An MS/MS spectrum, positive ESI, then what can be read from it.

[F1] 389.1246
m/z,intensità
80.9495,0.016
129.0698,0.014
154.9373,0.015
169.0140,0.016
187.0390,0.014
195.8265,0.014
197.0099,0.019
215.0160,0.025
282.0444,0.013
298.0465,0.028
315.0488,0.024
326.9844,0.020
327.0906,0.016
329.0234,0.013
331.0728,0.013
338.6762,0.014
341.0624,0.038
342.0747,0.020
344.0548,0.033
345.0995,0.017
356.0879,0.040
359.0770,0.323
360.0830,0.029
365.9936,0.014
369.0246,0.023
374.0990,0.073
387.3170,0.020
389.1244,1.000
Ion C20H21O8+, likely [M+H]+ of C20H20O8; structure open. RT 6.0 min.
Possible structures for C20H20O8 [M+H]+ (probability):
- 5-Demethylnobiletin, COc1ccc(-c2cc(=O)c3c(O)c(OC)c(OC)c(OC)c3o2)cc1OC, p=12%
- COc1cccc(-c2cc(=O)c3c(O)c(OC)c(OC)c(OC)c3o2)c1OC (in silico), p=7%
- UNII-8YB4C23QVN, COc1ccc(-c2cc(=O)c3c(OC)c(OC)c(O)c(OC)c3o2)cc1OC, p=5%
- COc1ccc(OC)c(-c2cc(=O)c3c(O)c(OC)c(OC)c(OC)c3o2)c1 (in silico), p=3%
- not listed, p=73%

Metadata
Sample origin: Citrus sinensis
MS platform: maXis 4G
Preparation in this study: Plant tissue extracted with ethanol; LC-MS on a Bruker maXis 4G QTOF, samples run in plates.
This injection: strain: Ruby Red; health: Survivor; material: Leaf; genotype: rootstock: 897 (Cleo x Flying Dragon Trifoliate); hlb disease rating: 1
Data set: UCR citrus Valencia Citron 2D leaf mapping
